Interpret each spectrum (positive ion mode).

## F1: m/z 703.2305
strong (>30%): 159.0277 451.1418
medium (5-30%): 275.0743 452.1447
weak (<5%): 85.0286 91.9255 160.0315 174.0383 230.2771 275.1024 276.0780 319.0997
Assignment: No annotation. RT = 25 s

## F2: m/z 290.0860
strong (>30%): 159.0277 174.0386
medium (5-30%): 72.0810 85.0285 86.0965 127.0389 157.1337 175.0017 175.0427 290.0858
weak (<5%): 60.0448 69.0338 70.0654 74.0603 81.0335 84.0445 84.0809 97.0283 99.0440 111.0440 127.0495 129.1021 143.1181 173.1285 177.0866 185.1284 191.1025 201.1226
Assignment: Likely formula C10H13N5O4 ([M+Na]+, ion C10H13N5NaO4+). RT = 26 s.
Candidates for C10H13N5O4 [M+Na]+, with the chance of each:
- 2'-Deoxyguanosine, N=c1nc(O)c2ncn(C3CC(O)C(CO)O3)c2[nH]1: 0.30
- Nn1cnc2c(ncn2C2CC(O)C(CO)O2)c1=O: 0.23
- Nc1nc(=O)c2ncn(C3OC(CO)CC3O)c2[nH]1: 0.03
- something else: 0.44
Fragment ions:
- m/z 72.0810 C4H10N+
- m/z 85.0285 C4H5O2+
- m/z 127.0389 C6H7O3+
- m/z 159.0277 C5H4N4NaO+
- m/z 174.0386 C5H5N5NaO+
- m/z 290.0858 C10H13N5NaO4+ (precursor)

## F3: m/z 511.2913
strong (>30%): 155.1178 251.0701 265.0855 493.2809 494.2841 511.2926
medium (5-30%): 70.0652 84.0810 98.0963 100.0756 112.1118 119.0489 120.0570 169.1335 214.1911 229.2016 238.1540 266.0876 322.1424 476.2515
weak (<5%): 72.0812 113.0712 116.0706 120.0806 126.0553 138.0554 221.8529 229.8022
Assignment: Likely formula C28H38N4O5 ([M+H]+, ion C28H39N4O5+). RT = 31 s.
Fragment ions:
- m/z 70.0652 C4H8N+
- m/z 72.0812 C4H10N+
- m/z 84.0810 C5H10N+
- m/z 98.0963 C6H12N+
- m/z 100.0756 C5H10NO+
- m/z 112.1118 C7H14N+
- m/z 119.0489 C8H7O+
- m/z 120.0806 C8H10N+
- m/z 126.0553 C6H8NO2+
- m/z 155.1178 C8H15N2O+
- m/z 169.1335 C9H17N2O+
- m/z 214.1911 C11H24N3O+
- m/z 229.2016 C11H25N4O+
- m/z 238.1540 C12H20N3O2+
- m/z 251.0701 C16H11O3+
- m/z 265.0855 C17H13O3+
- m/z 476.2515 C28H34N3O4+
- m/z 493.2809 C28H37N4O4+
- m/z 511.2926 C28H39N4O5+ (precursor)

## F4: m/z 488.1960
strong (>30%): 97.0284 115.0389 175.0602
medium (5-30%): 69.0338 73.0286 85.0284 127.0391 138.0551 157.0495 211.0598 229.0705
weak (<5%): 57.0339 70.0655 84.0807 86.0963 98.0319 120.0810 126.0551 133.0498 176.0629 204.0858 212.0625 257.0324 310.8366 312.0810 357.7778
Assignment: Likely formula C18H30O14 ([M+NH4]+, ion C18H34NO14+). RT = 32 s.
Fragment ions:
- m/z 69.0338 C4H5O+
- m/z 73.0286 C3H5O2+
- m/z 85.0284 C4H5O2+
- m/z 97.0284 C5H5O2+
- m/z 115.0389 C5H7O3+
- m/z 127.0391 C6H7O3+
- m/z 157.0495 C7H9O4+
- m/z 175.0602 C7H11O5+
- m/z 211.0598 C10H11O5+
- m/z 229.0705 C10H13O6+

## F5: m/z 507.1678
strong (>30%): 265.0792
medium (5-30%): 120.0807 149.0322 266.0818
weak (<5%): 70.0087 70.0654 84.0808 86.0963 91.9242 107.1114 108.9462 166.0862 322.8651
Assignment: Ion formula C20H28N4NaO10+; adduct and structure open. RT = 33 s.
Fragment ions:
- m/z 120.0807 C8H10N+
- m/z 149.0322 C5H6N2NaO2+

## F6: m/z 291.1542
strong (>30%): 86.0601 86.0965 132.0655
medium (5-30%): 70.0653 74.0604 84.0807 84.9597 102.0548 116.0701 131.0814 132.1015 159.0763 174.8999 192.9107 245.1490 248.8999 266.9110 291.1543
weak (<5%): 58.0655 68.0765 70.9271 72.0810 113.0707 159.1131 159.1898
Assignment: Likely formula C12H22N2O6 ([M+H]+, ion C12H23N2O6+). RT = 46 s.
Fragment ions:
- m/z 70.0653 C4H8N+
- m/z 74.0604 C3H8NO+
- m/z 84.0807 C5H10N+
- m/z 86.0601 C4H8NO+
- m/z 86.0965 C5H12N+
- m/z 102.0548 C4H8NO2+
- m/z 116.0701 C5H10NO2+
- m/z 131.0814 C5H11N2O2+
- m/z 132.0655 C5H10NO3+
- m/z 132.1015 C6H14NO2+
- m/z 159.0763 C6H11N2O3+
- m/z 245.1490 C11H21N2O4+
- m/z 291.1543 C12H23N2O6+ (precursor)

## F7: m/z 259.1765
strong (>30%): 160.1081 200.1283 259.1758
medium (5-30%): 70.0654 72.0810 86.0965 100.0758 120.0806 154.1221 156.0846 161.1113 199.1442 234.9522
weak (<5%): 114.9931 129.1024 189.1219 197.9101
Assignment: Likely formula C11H22N4O3 ([M+H]+, ion C11H23N4O3+). RT = 64 s.
Candidates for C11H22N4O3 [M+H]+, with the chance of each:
- CC(C)C(NC(=O)CCCCNC(=N)N)C(=O)O (in silico): 0.19
- something else: 0.81
Fragment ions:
- m/z 70.0654 C4H8N+
- m/z 72.0810 C4H10N+
- m/z 86.0965 C5H12N+
- m/z 100.0758 C5H10NO+
- m/z 120.0806 C8H10N+
- m/z 129.1024 C6H13N2O+
- m/z 154.1221 C9H16NO+
- m/z 160.1081 C6H14N3O2+
- m/z 199.1442 C10H19N2O2+
- m/z 200.1283 C10H18NO3+
- m/z 259.1758 C11H23N4O3+ (precursor)

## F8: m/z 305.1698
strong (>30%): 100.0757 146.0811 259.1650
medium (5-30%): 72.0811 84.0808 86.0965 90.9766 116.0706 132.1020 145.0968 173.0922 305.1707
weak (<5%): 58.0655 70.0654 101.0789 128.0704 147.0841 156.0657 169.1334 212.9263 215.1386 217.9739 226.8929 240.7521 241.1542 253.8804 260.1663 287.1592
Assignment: Likely formula C13H24N2O6 ([M+H]+, ion C13H25N2O6+). RT = 67 s.
Candidates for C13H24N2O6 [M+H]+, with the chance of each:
- CCC(C)C(NC(=O)C(NC(C)C(=O)O)C(C)O)C(=O)O (in silico): 0.05
- CCC(C)C(NC(=O)C(C)NC(C(=O)O)C(C)O)C(=O)O (in silico): 0.05
- something else: 0.90
Fragment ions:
- m/z 72.0811 C4H10N+
- m/z 84.0808 C5H10N+
- m/z 86.0965 C5H12N+
- m/z 100.0757 C5H10NO+
- m/z 116.0706 C5H10NO2+
- m/z 132.1020 C6H14NO2+
- m/z 145.0968 C6H13N2O2+
- m/z 146.0811 C6H12NO3+
- m/z 173.0922 C7H13N2O3+
- m/z 259.1650 C12H23N2O4+
- m/z 287.1592 C13H23N2O5+
- m/z 305.1707 C13H25N2O6+ (precursor)

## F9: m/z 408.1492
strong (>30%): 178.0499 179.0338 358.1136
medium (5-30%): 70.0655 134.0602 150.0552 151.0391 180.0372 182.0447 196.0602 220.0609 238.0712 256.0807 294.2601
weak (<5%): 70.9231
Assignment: Likely formula C16H25NO11 ([M+H]+, ion C16H26NO11+). Likely class: Organooxygen compounds. RT = 71 s.
Candidates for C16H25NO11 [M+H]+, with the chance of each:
- COC1(C(=O)O)CC(O)C(NC(C)=O)C(C(OC(C)=O)C(O)COC(C)=O)O1 (in silico): 0.08
- COC1(C(=O)O)CC(OC(C)=O)C(NC(C)=O)C(C(O)C(O)COC(C)=O)O1: 0.04
- something else: 0.88
Fragment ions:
- m/z 70.0655 C4H8N+
- m/z 134.0602 C8H8NO+
- m/z 150.0552 C8H8NO2+
- m/z 151.0391 C8H7O3+
- m/z 178.0499 C9H8NO3+
- m/z 179.0338 C9H7O4+
- m/z 182.0447 C8H8NO4+
- m/z 196.0602 C9H10NO4+
- m/z 220.0609 C11H10NO4+
- m/z 256.0807 C11H14NO6+
- m/z 358.1136 C15H20NO9+

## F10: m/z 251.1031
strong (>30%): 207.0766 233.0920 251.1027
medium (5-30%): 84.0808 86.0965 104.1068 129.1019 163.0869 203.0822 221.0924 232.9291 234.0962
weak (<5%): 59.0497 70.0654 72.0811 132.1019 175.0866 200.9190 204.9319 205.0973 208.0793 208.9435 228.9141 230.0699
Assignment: Likely formula C12H14N2O4 ([M+H]+, ion C12H15N2O4+). RT = 93 s.
Fragment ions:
- m/z 59.0497 C3H7O+
- m/z 72.0811 C4H10N+
- m/z 84.0808 C5H10N+
- m/z 163.0869 C9H11N2O+
- m/z 175.0866 C10H11N2O+
- m/z 203.0822 C11H11N2O2+
- m/z 205.0973 C11H13N2O2+
- m/z 207.0766 C10H11N2O3+
- m/z 221.0924 C11H13N2O3+
- m/z 233.0920 C12H13N2O3+
- m/z 251.1027 C12H15N2O4+ (precursor)

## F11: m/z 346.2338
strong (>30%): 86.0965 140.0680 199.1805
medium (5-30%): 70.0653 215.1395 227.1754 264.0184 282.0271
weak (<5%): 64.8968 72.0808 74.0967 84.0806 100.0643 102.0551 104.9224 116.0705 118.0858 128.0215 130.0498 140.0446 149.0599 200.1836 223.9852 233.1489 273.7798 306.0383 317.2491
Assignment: Likely formula C16H31N3O5 ([M+H]+, ion C16H32N3O5+). RT = 94 s.
Fragment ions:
- m/z 70.0653 C4H8N+
- m/z 84.0806 C5H10N+
- m/z 86.0965 C5H12N+
- m/z 116.0705 C5H10NO2+
- m/z 118.0858 C5H12NO2+
- m/z 199.1805 C11H23N2O+
- m/z 215.1395 C10H19N2O3+
- m/z 227.1754 C12H23N2O2+

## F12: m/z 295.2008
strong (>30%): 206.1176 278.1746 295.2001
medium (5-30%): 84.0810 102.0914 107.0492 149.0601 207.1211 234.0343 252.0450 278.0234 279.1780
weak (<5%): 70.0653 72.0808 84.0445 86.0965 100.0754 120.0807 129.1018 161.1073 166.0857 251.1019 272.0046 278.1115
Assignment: Ion formula C16H27N2O3+; adduct and structure open. RT = 95 s.
Fragment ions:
- m/z 70.0653 C4H8N+
- m/z 84.0810 C5H10N+
- m/z 86.0965 C5H12N+
- m/z 102.0914 C5H12NO+
- m/z 107.0492 C7H7O+
- m/z 120.0807 C8H10N+
- m/z 149.0601 C9H9O2+
- m/z 206.1176 C12H16NO2+
- m/z 278.1746 C16H24NO3+
- m/z 295.2001 C16H27N2O3+ (precursor)

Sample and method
Organism: Mus musculus
Acquired on: Q Exactive
Preparation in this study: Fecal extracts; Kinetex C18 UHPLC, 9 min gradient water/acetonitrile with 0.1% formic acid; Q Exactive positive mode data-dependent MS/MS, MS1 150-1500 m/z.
Strain: C57BL/6N
Material: feces
Method: C18 UHPLC, Q Exactive, positive mode
Project: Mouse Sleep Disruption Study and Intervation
Tags: Sleep Disruption
